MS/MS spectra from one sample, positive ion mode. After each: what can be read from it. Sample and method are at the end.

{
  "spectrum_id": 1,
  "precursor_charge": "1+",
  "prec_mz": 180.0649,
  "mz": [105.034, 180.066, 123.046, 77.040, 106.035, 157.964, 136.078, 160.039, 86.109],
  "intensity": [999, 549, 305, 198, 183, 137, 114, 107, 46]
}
Composition C9H10NO3+; not identified further. Likely class: Benzene and substituted derivatives. Retention time: 109 s.
Peak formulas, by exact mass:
  77.040 C6H5+
  105.034 C7H5O+
  123.046 C7H7O2+
  180.066 C9H10NO3+ precursor

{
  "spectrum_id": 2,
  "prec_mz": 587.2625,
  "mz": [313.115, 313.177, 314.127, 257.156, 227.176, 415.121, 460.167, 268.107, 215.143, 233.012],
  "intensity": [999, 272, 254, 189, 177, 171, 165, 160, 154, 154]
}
Unknown. Retention time: 117 s.

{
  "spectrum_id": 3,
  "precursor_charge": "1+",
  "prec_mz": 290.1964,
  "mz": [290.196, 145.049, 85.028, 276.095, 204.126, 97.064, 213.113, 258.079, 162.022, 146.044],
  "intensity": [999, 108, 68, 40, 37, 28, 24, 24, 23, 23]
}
acylcarnitine; CAR 7:0;O; C14H27NO5; [M+H]+. The places of the oxygens and of any double bond are not determined. Retention time: 125 s.
Peak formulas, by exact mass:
  85.028 C4H5O2+
  97.064 C6H9O+
  145.049 C6H9O4+
  146.044 C5H8NO4+
  213.113 C11H17O4+
  290.196 C14H28NO5+ precursor

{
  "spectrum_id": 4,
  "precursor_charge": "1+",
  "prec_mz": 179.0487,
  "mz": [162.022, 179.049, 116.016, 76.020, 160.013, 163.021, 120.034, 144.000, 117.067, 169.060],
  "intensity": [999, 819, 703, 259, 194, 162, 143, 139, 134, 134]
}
C5H11N2O3S+; most likely C5H10N2O3S as [M+H]+. No structure assigned. Retention time: 133 s.
Structure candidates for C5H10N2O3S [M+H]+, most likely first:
  43% Cys-gly, NC(CS)C(=O)NCC(=O)O
  57% none of these
Peak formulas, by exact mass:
  76.020 C2H6NS+
  116.016 C4H6NOS+
  117.067 C4H9N2O2+
  162.022 C5H8NO3S+
  179.049 C5H11N2O3S+ precursor

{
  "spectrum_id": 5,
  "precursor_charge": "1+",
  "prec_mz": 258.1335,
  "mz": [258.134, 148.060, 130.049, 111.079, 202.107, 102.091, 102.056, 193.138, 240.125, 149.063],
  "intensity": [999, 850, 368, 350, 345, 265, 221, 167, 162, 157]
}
Ion formula probably C12H20NO5+. Likely class: Carboxylic acids and derivatives. Retention time: 139 s.
Peak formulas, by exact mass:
  102.056 C4H8NO2+
  102.091 C5H12NO+
  111.079 C7H11O+
  130.049 C5H8NO3+
  148.060 C5H10NO4+
  202.107 C9H16NO4+
  240.125 C12H18NO4+
  258.134 C12H20NO5+ precursor

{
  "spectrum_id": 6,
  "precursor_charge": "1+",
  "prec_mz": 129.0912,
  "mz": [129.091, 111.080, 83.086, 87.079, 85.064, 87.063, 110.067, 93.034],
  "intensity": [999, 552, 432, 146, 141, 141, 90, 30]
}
Composition C7H13O2+; not identified further. Retention time: 148 s.
Peak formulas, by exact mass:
  83.086 C6H11+
  85.064 C5H9O+
  87.079 C5H11O+
  111.080 C7H11O+
  129.091 C7H13O2+ precursor

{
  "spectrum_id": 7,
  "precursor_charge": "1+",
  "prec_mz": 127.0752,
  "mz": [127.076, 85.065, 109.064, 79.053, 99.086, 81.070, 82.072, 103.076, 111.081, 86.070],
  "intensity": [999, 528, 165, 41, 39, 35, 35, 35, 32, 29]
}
Composition C7H11O2+; not identified further. Retention time: 149 s.
Peak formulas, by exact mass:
  79.053 C6H7+
  81.070 C6H9+
  85.065 C5H9O+
  109.064 C7H9O+
  127.076 C7H11O2+ precursor

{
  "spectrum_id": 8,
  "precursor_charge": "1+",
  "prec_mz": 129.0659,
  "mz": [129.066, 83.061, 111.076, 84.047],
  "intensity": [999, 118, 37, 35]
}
Composition C5H9N2O2+; not identified further. Likely class: Carboxylic acids and derivatives. May be an in-source fragment. Retention time: 168 s.
Peak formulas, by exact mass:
  83.061 C4H7N2+
  129.066 C5H9N2O2+ precursor

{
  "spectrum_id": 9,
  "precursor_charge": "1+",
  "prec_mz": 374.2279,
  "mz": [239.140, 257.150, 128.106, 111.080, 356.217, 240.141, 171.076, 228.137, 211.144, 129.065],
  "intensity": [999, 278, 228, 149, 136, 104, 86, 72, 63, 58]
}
C17H32N3O6+; most likely C17H31N3O6 as [M+H]+. No structure assigned. Likely class: Carboxylic acids and derivatives. Retention time: 178 s.
Structure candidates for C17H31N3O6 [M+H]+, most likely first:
  16% CCCCC(O)CC(=O)NC(CCC(N)=O)C(=O)NC(C(=O)O)C(C)C (in silico)
  84% none of these
Peak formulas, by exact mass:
  111.080 C7H11O+
  128.106 C7H14NO+
  129.065 C5H9N2O2+
  171.076 C7H11N2O3+
  211.144 C11H19N2O2+
  239.140 C12H19N2O3+
  257.150 C12H21N2O4+
  356.217 C17H30N3O5+

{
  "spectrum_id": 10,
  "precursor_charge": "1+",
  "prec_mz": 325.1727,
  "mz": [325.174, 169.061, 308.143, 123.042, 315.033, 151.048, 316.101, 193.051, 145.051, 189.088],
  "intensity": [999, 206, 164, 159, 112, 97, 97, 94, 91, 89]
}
C14H26N2NaO5+; most likely C14H26N2O5 as [M+Na]+. No structure assigned. Likely class: Carboxylic acids and derivatives. This ion alone may not settle the call. Retention time: 184 s.

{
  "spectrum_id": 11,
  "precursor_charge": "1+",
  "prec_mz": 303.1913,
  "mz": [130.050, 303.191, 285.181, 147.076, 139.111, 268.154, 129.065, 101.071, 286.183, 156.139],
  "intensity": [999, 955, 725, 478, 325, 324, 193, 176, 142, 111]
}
C14H27N2O5+; most likely C14H26N2O5 as [M+H]+. No structure assigned. Likely class: Carboxylic acids and derivatives. Retention time: 188 s.
Peak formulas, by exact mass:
  101.071 C4H9N2O+
  129.065 C5H9N2O2+
  130.050 C5H8NO3+
  139.111 C9H15O+
  147.076 C5H11N2O3+
  156.139 C9H18NO+
  268.154 C14H22NO4+
  285.181 C14H25N2O4+
  303.191 C14H27N2O5+ precursor

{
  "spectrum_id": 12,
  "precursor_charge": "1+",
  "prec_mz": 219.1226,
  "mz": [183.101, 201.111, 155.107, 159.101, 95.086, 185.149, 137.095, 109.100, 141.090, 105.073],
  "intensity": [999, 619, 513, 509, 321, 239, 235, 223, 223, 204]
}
Ion formula probably C10H19O5+. Retention time: 192 s.
Peak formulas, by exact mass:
  95.086 C7H11+
  109.100 C8H13+
  137.095 C9H13O+
  141.090 C8H13O2+
  155.107 C9H15O2+
  159.101 C8H15O3+
  183.101 C10H15O3+
  201.111 C10H17O4+

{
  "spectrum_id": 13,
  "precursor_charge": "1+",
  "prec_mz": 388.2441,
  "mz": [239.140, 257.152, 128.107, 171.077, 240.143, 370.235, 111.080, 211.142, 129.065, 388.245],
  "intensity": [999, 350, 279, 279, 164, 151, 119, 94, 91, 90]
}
C18H34N3O6+; most likely C18H33N3O6 as [M+H]+. No structure assigned. Retention time: 200 s.
Peak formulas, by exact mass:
  111.080 C7H11O+
  128.107 C7H14NO+
  129.065 C5H9N2O2+
  171.077 C7H11N2O3+
  211.142 C11H19N2O2+
  239.140 C12H19N2O3+
  370.235 C18H32N3O5+
  388.245 C18H34N3O6+ precursor

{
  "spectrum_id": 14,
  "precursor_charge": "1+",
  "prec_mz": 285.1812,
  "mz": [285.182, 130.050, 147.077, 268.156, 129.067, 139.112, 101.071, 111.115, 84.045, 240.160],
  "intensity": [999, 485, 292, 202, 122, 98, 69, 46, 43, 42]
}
Composition C14H25N2O4+; not identified further. Likely class: Carboxylic acids and derivatives. Retention time: 217 s.
Peak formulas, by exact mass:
  84.045 C4H6NO+
  101.071 C4H9N2O+
  111.115 C8H15+
  129.067 C5H9N2O2+
  130.050 C5H8NO3+
  139.112 C9H15O+
  147.077 C5H11N2O3+
  240.160 C13H22NO3+
  268.156 C14H22NO4+
  285.182 C14H25N2O4+ precursor

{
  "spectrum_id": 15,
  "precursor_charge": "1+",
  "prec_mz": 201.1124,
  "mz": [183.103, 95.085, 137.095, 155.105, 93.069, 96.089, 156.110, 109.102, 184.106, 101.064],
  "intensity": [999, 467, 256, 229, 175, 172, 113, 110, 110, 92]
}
Composition C10H17O4+; not identified further. Retention time: 234 s.
Peak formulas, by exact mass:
  93.069 C7H9+
  95.085 C7H11+
  109.102 C8H13+
  137.095 C9H13O+
  155.105 C9H15O2+
  183.103 C10H15O3+

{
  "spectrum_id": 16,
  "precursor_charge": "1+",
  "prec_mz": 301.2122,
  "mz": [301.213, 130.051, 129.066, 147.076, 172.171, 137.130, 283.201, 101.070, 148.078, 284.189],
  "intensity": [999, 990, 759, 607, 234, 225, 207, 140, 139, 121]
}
Composition C15H29N2O4+; not identified further. Likely class: Carboxylic acids and derivatives. Retention time: 247 s.
Peak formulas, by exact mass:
  101.070 C4H9N2O+
  129.066 C5H9N2O2+
  130.051 C5H8NO3+
  147.076 C5H11N2O3+
  172.171 C10H22NO+
  283.201 C15H27N2O3+
  284.189 C15H26NO4+
  301.213 C15H29N2O4+ precursor

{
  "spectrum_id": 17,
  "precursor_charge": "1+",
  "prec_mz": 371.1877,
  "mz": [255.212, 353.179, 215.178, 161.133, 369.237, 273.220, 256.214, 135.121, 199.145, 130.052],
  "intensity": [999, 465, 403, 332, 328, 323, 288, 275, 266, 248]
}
Composition C19H31O5S+; not identified further. Retention time: 250 s.
Peak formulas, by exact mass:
  161.133 C12H17+
  215.178 C16H23+
  255.212 C16H31S+
  273.220 C19H29O+
  353.179 C19H29O4S+

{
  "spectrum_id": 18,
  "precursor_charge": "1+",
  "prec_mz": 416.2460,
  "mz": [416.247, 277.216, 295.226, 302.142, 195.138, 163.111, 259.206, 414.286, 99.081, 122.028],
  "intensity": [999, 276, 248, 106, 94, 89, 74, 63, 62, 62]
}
C21H38NO5S+; most likely C21H37NO5S as [M+H]+. No structure assigned. Likely class: Fatty Acyls. Retention time: 251 s.
Peak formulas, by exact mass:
  99.081 C6H11O+
  122.028 C3H8NO2S+
  163.111 C11H15O+
  195.138 C12H19O2+
  259.206 C18H27O+
  277.216 C18H29O2+
  295.226 C18H31O3+
  302.142 C14H24NO4S+
  416.247 C21H38NO5S+ precursor

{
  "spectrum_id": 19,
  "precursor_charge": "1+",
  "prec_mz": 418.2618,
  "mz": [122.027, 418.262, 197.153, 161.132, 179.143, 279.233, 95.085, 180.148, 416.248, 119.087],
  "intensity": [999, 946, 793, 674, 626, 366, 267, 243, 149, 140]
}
C21H40NO5S+; most likely C21H39NO5S as [M+H]+. No structure assigned. Retention time: 256 s.
Peak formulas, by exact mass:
  95.085 C7H11+
  122.027 C3H8NO2S+
  161.132 C12H17+
  179.143 C12H19O+
  197.153 C12H21O2+
  279.233 C18H31O2+
  418.262 C21H40NO5S+ precursor

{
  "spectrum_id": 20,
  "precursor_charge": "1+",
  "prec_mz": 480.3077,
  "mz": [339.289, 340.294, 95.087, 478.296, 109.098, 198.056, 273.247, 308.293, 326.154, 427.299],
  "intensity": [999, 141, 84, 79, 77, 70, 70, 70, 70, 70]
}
Composition C23H47NO7P+; not identified further. Likely class: Glycerophospholipids. Retention time: 353 s.
Peak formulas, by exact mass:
  95.087 C7H11+
  308.293 C20H38NO+
  339.289 C21H39O3+

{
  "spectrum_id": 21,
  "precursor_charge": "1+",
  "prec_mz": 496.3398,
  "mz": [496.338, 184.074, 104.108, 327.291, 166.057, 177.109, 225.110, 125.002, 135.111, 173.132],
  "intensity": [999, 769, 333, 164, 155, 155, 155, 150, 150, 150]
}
Composition C24H51NO7P+; not identified further. Likely class: Glycerophospholipids. Retention time: 354 s.
Peak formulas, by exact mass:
  104.108 C5H14NO+
  173.132 C13H17+
  225.110 C12H17O4+
  327.291 C20H39O3+
  496.338 C24H51NO7P+ precursor

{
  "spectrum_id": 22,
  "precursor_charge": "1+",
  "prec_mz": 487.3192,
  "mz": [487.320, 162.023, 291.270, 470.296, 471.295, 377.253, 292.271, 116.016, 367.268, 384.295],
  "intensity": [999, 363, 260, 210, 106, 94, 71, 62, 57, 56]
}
Ion C28H41F2N4O+; neutral C28H40F2N4O, RDBE 10; structure open. Retention time: 357 s.
Peak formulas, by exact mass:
  291.270 C20H35O+
  367.268 C20H33F2N4+
  377.253 C21H31F2N4+
  470.296 C28H38F2N3O+
  471.295 C27H37F2N4O+
  487.320 C28H41F2N4O+ precursor

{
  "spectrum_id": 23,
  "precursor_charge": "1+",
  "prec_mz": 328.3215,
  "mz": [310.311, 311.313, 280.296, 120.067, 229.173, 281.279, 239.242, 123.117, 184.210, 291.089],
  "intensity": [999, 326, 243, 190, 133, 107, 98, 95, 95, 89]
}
Composition C20H42NO2+; not identified further. Retention time: 362 s.
Peak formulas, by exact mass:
  123.117 C9H15+
  310.311 C20H40NO+

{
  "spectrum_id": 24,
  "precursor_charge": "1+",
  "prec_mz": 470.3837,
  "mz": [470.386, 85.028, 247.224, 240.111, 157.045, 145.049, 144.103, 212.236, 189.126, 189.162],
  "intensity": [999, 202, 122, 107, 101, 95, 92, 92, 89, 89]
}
acylcarnitine; CAR 20:1;O; C27H51NO5; [M+H]+. The places of the oxygens and of any double bond are not determined. Retention time: 374 s.
Peak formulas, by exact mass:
  85.028 C4H5O2+
  144.103 C7H14NO2+
  145.049 C6H9O4+
  189.126 C13H17O+
  212.236 C14H30N+
  470.386 C27H52NO5+ precursor

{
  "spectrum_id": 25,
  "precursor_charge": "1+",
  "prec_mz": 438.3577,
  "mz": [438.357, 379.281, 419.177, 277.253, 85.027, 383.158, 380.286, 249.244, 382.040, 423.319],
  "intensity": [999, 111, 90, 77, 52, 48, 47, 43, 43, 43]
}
Level 3: CAR 19:2 | C26H47NO4 | [M+H]+. Double-bond position and branching are not determined. Retention time: 378 s.
Peak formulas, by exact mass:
  85.027 C4H5O2+
  277.253 C19H33O+
  379.281 C23H39O4+
  438.357 C26H48NO4+ precursor

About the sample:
Species: Homo sapiens
Instrument: maXis
Method: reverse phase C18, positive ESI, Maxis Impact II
Material: skin swab, armpit
Time: Week 7
Clinical group: healthy
Project: Lululemon clothes study
Repository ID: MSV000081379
